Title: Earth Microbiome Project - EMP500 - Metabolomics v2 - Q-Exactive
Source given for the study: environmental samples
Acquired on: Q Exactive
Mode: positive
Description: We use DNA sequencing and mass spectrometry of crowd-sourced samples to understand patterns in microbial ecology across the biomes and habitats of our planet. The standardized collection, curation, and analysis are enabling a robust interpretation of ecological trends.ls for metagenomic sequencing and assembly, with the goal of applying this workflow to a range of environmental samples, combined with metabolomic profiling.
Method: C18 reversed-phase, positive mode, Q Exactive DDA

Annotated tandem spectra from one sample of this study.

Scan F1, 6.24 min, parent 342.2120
TALL (33-100%): [324.2014 [C14H30NO7+],342.2109 [precursor]]
MEDIUM (8-33%): [137.0596 [C8H9O2+]]
SHORT (0-8%): [69.0700 [C5H9+],81.0699 [C6H9+],138.0628,140.1068 [C8H14NO+],172.1324 [C9H18NO2+],301.2134,324.2398]
-> Level 4: C14H31NO8 | [M+H]+.

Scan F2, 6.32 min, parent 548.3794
TALL (33-100%): [84.0446 [C4H6NO+],126.0550 [C6H8NO2+],144.0656 [C6H10NO3+]]
MEDIUM (8-33%): [96.0444 [C5H6NO+],236.1647 [C14H22NO2+],254.1756 [C14H24NO3+],266.1754 [C15H24NO3+],296.1851 [C16H26NO4+],314.1960 [C16H28NO5+]]
SHORT (0-8%): [248.1641 [C15H22NO2+]]
-> C28H54NO9+; most likely C28H53NO9 as [M+H]+. No structure assigned. Estimated probability 0.95.

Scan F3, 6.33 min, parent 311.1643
TALL (33-100%): [223.1119 [C16H15O+],265.1588 [C19H21O+],283.1694 [C19H23O2+]]
MEDIUM (8-33%): [195.1169 [C15H15+],222.1041 [C16H14O+•],225.1274 [C16H17O+],267.1743 [C19H23O+],311.1642 [precursor]]
SHORT (0-8%): [208.0881,250.1353]
-> Ion formula C20H23O3+; adduct and structure open. Estimated probability 0.97.

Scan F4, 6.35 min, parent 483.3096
TALL (33-100%): [107.0855 [C8H11+],133.1012,483.3097 [precursor]]
MEDIUM (8-33%): [81.0701 [C6H9+],93.0701 [C7H9+],95.0855 [C7H11+],109.1011 [C8H13+],121.1012,135.1167,331.1901 [C20H27O4+]]
-> Best formula C30H42O5 as [M+H]+; not identified further.

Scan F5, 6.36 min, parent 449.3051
TALL (33-100%): [95.0855 [C7H11+],109.1013 [C8H13+],131.0856,133.1012,157.1012,171.1166,449.3041 [precursor]]
MEDIUM (8-33%): [81.0701 [C6H9+],107.0856 [C8H11+],403.3028]
-> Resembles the [M+H-2H2O]+ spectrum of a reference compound (CC(C)=CC1CC(C2CCC3(C)C4=CCC5C(C)(C)C(O)CCC5(C)C4CC(C=O)=C23)C(O)O1, m/z 433.3101); the precursor differs by +O. Ion formula C30H41O3+. Reads as an extra oxygen (hydroxylated or oxidized form). The scaffold is a hypothesis.

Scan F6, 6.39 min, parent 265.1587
TALL (33-100%): [95.0856 [C7H11+],195.1169 [C15H15+],223.1126 [C16H15O+],223.1481 [C17H19+],265.1586 [precursor]]
MEDIUM (8-33%): [81.0701 [C6H9+],109.1013 [C8H13+],181.1014 [C14H13+],209.1328 [C16H17+],222.1042 [C16H14O+•]]
-> Ion formula C19H21O+; adduct and structure open. Estimated probability 1.00.
Candidates for C19H22O2 [M+H-H2O]+, with the chance of each: Cannabivarin, CCCc1cc(O)c2c(c1)OC(C)(C)c1ccc(C)cc1-2, p=11%; C=C1CCc2c(C)ccc3c2C(O)(C1)C(=O)C(C(C)C)=C3, p=4%; something else, p=85%

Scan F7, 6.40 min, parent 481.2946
TALL (33-100%): [95.0856 [C7H11+],107.0857 [C8H11+],109.1012 [C8H13+],121.1013,133.1013,187.1119 [C13H15O+],481.2959 [precursor]]
MEDIUM (8-33%): [81.0701 [C6H9+],149.0962 [C10H13O+],463.2850 [C30H39O4+]]
-> Level 4: C30H41O5+.

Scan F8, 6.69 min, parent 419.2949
TALL (33-100%): [185.0961 [C13H13O+]]
MEDIUM (8-33%): [153.1274 [C10H17O+],267.1745 [C19H23O+],419.2951 [precursor]]
SHORT (0-8%): [81.0700 [C6H9+],95.0856 [C7H11+],133.1012,169.0259,197.0961 [C14H13O+],401.2839 [C29H37O+]]
-> Formula only (level 4): ion C29H39O2+; adduct uncertain.

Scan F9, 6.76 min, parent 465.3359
TALL (33-100%): [309.2211 [C22H29O+]]
MEDIUM (8-33%): [81.0700 [C6H9+],95.0856 [C7H11+],107.0856 [C8H11+],109.1012 [C8H13+],133.1011,145.1013,171.1168]
SHORT (0-8%): [121.1011,159.1169]
-> Ion formula C31H45O3+; adduct and structure open. Estimated probability 0.98.
Candidates for C31H46O4 [M+H-H2O]+, with the chance of each: Polyporenic acid C, C=C(CCC(C(=O)O)C1C(O)CC2(C)C3=CCC4C(C)(C)C(=O)CCC4(C)C3=CCC12C)C(C)C, p=19%; something else, p=81%

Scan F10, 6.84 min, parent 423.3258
TALL (33-100%): [81.0702 [C6H9+],95.0856 [C7H11+],107.0856 [C8H11+],109.1012 [C8H13+],133.1012,135.1166,147.1169,159.1172,173.1323,405.3188]
-> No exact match. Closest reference: enoxolone, CC1(C(=O)O)CCC2(C)CCC3(C)C(=CC(=O)C4C5(C)CCC(O)C(C)(C)C5CCC43C)C2C1 ([M+H-H2O]+ 453.3363), shifted by -30.0106 (-CH2O). That gives C29H43O2+. The link is tentative.

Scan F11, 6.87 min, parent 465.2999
TALL (33-100%): [95.0855 [C7H11+],107.0856 [C8H11+],109.1012 [C8H13+],133.1012,187.1118 [C13H15O+],253.1955 [C19H25+],419.2938 [C29H39O2+],465.2982 [precursor]]
MEDIUM (8-33%): [121.1010,149.0958 [C10H13O+]]
-> Best ion formula, uncertain: C30H41O4+. Estimated probability 0.59.

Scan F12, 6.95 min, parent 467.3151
TALL (33-100%): [81.0699 [C6H9+],95.0855 [C7H11+],107.0854 [C8H11+],109.0648 [C7H9O+],109.1011 [C8H13+],121.1009,133.1012,173.1326,421.3106 [C29H41O2+],467.3191 [precursor]]
-> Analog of Enoxolone (CC1(C(=O)O)CCC2(C)CCC3(C)C(=C2C1)CC(=O)C1C2(C)CCC(O)C(C)(C)C2CCC13C); mass difference -4.0313, -H4. That gives C30H42O4 ([M+H]+). The formula is firmer than the structure.

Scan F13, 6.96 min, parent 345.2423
TALL (33-100%): [161.1325 [C12H17+],189.1274 [C13H17O+],285.2211 [C20H29O+],345.2413 [precursor]]
MEDIUM (8-33%): [93.0699 [C7H9+],95.0855 [C7H11+],105.0699 [C8H9+],119.0856 [C9H11+],133.1012,147.1169]
-> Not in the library, but it fragments like FA 20:5 ethyl ester offset by +13.9793 = +O -H2. Formula C22H32O3, [M+H]+. The link is tentative.

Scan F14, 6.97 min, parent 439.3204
TALL (33-100%): [95.0855 [C7H11+],109.1013 [C8H13+],133.1012,187.1116 [C13H15O+]]
MEDIUM (8-33%): [81.0701 [C6H9+],107.0855 [C8H11+],121.1011,135.1168,159.1168,283.2062 [C20H27O+]]
-> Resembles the [M+H-H2O]+ spectrum of 9-acetyl-17-hydroxy-10,14-dimethyl-20-oxahexacyclo[11.9.0.0<2,10>.0<4,9>.0<14, 19>.0<19,21>]docosane (CC(=O)C12CCCCC1CC1C3CC4OC45CC(O)CCC5(C)C3CCC12C, m/z 369.2788); the precursor differs by +C4H6O. Ion formula C29H43O3+. The link is tentative.

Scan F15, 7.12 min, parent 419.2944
TALL (33-100%): [145.1011,295.1693 [C20H23O2+],337.2162 [C23H29O2+]]
MEDIUM (8-33%): [109.1013 [C8H13+],133.1014,137.0595 [C8H9O2+],157.1013,171.1167,187.1481 [C14H19+],419.2940 [precursor]]
-> Best ion formula, uncertain: C29H39O2+. Another ion of the same compound would help confirm this. Estimated probability 0.77.

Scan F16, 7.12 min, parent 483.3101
TALL (33-100%): [95.0857 [C7H11+],133.1011,149.0962 [C10H13O+],161.1325 [C12H17+],187.1115 [C13H15O+],189.1274 [C13H17O+],271.2055 [C19H27O+],317.2109 [C20H29O3+]]
MEDIUM (8-33%): [109.1013 [C8H13+],121.1013]
-> Ion C30H43O5+; neutral C30H42O5, RDBE 10; structure open.

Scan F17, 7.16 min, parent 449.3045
TALL (33-100%): [133.1012,147.0805 [C10H11O+],449.3077 [precursor]]
MEDIUM (8-33%): [95.0855 [C7H11+],107.0855 [C8H11+],109.1011 [C8H13+],149.0963 [C10H13O+],251.1792 [C19H23+],297.1851 [C20H25O2+],403.2984 [C29H39O+]]
-> Ion formula C30H41O3+; adduct and structure open. Estimated probability 0.99.

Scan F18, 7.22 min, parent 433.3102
TALL (33-100%): [133.1012,173.1325]
MEDIUM (8-33%): [105.0699 [C8H9+],109.1012 [C8H13+],131.0856,147.1168,171.1169,255.2108 [C19H27+]]
SHORT (0-8%): [93.0700 [C7H9+],159.1169]
-> Ion formula C30H41O2+; adduct and structure open. Estimated probability 1.00.

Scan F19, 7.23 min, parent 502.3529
TALL (33-100%): [205.1587 [C14H21O+]]
MEDIUM (8-33%): [121.1012,133.1012,175.1482 [C13H19+],177.1638 [C13H21+],187.1481 [C14H19+],201.1639 [C15H21+],421.3102 [C29H41O2+],431.2949 [C30H39O2+],449.3048 [C30H41O3+]]
-> Ion formula C30H48NO5+; adduct and structure open. Class: Prenol lipids. Estimated probability 1.00.

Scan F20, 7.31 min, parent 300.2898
TALL (33-100%): [62.0605 [C2H8NO+],228.2687 [C15H34N+],300.2898 [precursor]]
MEDIUM (8-33%): [57.0704 [C4H9+],71.0858 [C5H11+],73.0287 [C3H5O2+],85.1013 [C6H13+],254.1984,282.2793 [C18H36NO+]]
SHORT (0-8%): [283.2627 [C18H35O2+]]
-> N-acylethanolamine; NAE 16:0; C18H37NO2; [M+H]+.

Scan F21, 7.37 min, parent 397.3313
TALL (33-100%): [81.0701 [C6H9+],83.0857 [C6H11+],95.0855 [C7H11+],107.0855 [C8H11+],121.1011,163.1482 [C12H19+],181.1587 [C12H21O+],361.3098,379.3206]
MEDIUM (8-33%): [97.1012 [C7H13+]]
-> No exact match. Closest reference: MG 16:1 ([M+H]+ 329.2686), shifted by +68.0626 (+C5H8). So [M+H]+ of C24H44O4. The formula is firmer than the structure.

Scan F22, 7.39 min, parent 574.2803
TALL (33-100%): [105.0336 [C7H5O+],215.1066 [C14H15O2+],267.1746 [C19H23O+],282.2792,285.1851 [C19H25O2+]]
MEDIUM (8-33%): [60.0448,197.0962 [C14H13O+],264.2690,313.1800 [C20H25O3+],556.4590]
-> Ion formula C34H40NO7+; adduct and structure open. Class: Prenol lipids. Estimated probability 0.99.

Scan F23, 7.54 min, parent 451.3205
TALL (33-100%): [81.0700 [C6H9+],93.0698 [C7H9+],95.0856 [C7H11+],109.1012 [C8H13+],133.1012,173.1326,253.1950,299.2007,405.3161 [C29H41O+],451.3241 [precursor]]
-> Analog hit: enoxolone | CC1(C(=O)O)CCC2(C)CCC3(C)C(=CC(=O)C4C5(C)CCC(O)C(C)(C)C5CCC43C)C2C1 | [M+H-H2O]+ | delta -2.0157 | -H2. Ion formula C30H43O3+. The link is tentative.

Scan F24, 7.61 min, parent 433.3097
TALL (33-100%): [133.1012,173.1324]
MEDIUM (8-33%): [105.0699 [C8H9+],109.1012 [C8H13+],131.0855,433.3145 [precursor]]
SHORT (0-8%): [147.1168,159.1168,185.1325 [C14H17+],255.2106 [C19H27+]]
-> Ion formula C30H41O2+; adduct and structure open. Estimated probability 1.00.

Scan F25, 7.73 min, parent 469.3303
TALL (33-100%): [109.1013 [C8H13+],135.1167,317.2110 [C20H29O3+],469.3309 [precursor]]
MEDIUM (8-33%): [93.0699 [C7H9+],95.0856 [C7H11+],107.0855 [C8H11+],133.1010,187.1116,189.1271]
-> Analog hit: enoxolone | CC1(C(=O)O)CCC2(C)CCC3(C)C(=CC(=O)C4C5(C)CCC(O)C(C)(C)C5CCC43C)C2C1 | [M+H]+ | delta -2.0157 | -H2. Likely C30H44O4, observed as [M+H]+. The link is tentative.

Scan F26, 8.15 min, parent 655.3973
TALL (33-100%): [337.1776 [C20H26NaO3+],355.1881 [C20H28NaO4+]]
MEDIUM (8-33%): [321.1829 [C20H26NaO2+],339.1938 [C20H28NaO3+],357.2029 [C20H30NaO4+],655.3896 [precursor]]
SHORT (0-8%): [148.1117,174.8712,337.2361,341.2087 [C20H30NaO3+]]
-> C40H56NaO6+; most likely C40H56O6 as [M+Na]+. No structure assigned. Estimated probability 0.95.
Candidates for C40H56O6 [M+Na]+, with the chance of each: Persianone, CC1=C(CCc2ccoc2)C2(C)CCCC(C)(C)C2C(=O)C1OC1C(=O)C2C(C)(C)CCCC2(C)C(O)(CCc2ccoc2)C1C, p=14%; CC(C)c1cc2c(c3c1OC1C4=C(CC5(O)CCCC(C)(C)C5CC4)C(=O)C(=O)C1(C(C)C)O3)CC1(O)CCCC(C)(C)C1CC2, p=13%; CC(C)c1cc2c(c3c1OC1(C(C)C)C(=O)C(=O)C4=C(CCC5C(C)(C)CCCC5(O)C4)C1O3)CC1(O)CCCC(C)(C)C1CC2, p=6%; C=C1CCC2C(C)(C)C=CCC2(C)C1CC=C1C(=O)OC(OC(=O)CC(C=O)=CCC2C(=C)CCC3C(C)(C)CCCC23C)C1O (in silico), p=3%; something else, p=64%

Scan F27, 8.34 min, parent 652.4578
TALL (33-100%): [173.1325,253.1951 [C19H25+],299.2006 [C20H27O2+],309.2790 [C20H37O2+]]
MEDIUM (8-33%): [123.1170 [C9H15+],133.1013,159.1166,211.1483 [C16H19+],255.2112 [C19H27+],317.2111 [C20H29O3+]]
-> C40H62NO6+; most likely C40H58O6 as [M+NH4]+. No structure assigned. Estimated probability 0.94.

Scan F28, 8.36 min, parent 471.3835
TALL (33-100%): [109.1012 [C8H13+],173.1324,229.1951 [C17H25+],247.2056 [C17H27O+],453.3726 [C31H49O2+]]
MEDIUM (8-33%): [95.0856 [C7H11+],121.1012,159.1171,187.1480 [C14H19+],295.2420 [C22H31+]]
-> C31H51O3+; most likely C31H50O3 as [M+H]+. No structure assigned. Class: Prenol lipids. Estimated probability 0.85.
Candidates for C31H50O3 [M+H]+, with the chance of each: Eburicoic acid, C=C(CCC(C(=O)O)C1CCC2(C)C3=C(CCC12C)C1(C)CCC(O)C(C)(C)C1CC3)C(C)C, p=31%; COC(=O)C(CCC=C(C)C)C1CCC2(C)C3=C(CCC12C)C1(C)CCC(O)C(C)(C)C1CC3, p=15%; C=C(CCC(OC=O)C1CCC2(C)C3=C(CCC12C)C1(C)CCC(O)C(C)(C)C1CC3)C(C)C, p=5%; something else, p=49%

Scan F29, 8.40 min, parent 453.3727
TALL (33-100%): [81.0700 [C6H9+],95.0855 [C7H11+],107.0855 [C8H11+],109.1012 [C8H13+],121.1012,133.1012,135.1169,147.1168,151.1117 [C10H15O+],191.1795 [C14H23+]]
-> Ion formula C31H49O2+; adduct and structure open. Class: Prenol lipids. Estimated probability 1.00.

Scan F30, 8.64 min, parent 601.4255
TALL (33-100%): [107.0855 [C8H11+],173.1330,245.1542 [C16H21O2+],255.2107 [C19H27+],301.2164 [C20H29O2+]]
MEDIUM (8-33%): [121.1013,133.1012,147.1167,193.1229 [C12H17O2+],199.1474 [C15H19+]]
-> Ion formula C40H57O4+; adduct and structure open. Estimated probability 0.96.

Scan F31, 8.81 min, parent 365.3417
TALL (33-100%): [55.0548 [C4H7+],57.0704 [C4H9+],69.0702 [C5H9+],83.0857 [C6H11+],97.1013 [C7H13+],111.1170 [C8H15+]]
MEDIUM (8-33%): [71.0859 [C5H11+],81.0701 [C6H9+],95.0856 [C7H11+],109.1015 [C8H13+]]
-> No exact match. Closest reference: FA 22:1 ([M+H]+ 339.3258), shifted by +26.0157 (+C2H2). Formula C24H44O2, [M+H]+. Reads as C2H2 more (two carbons and a double bond). The formula is firmer than the structure.
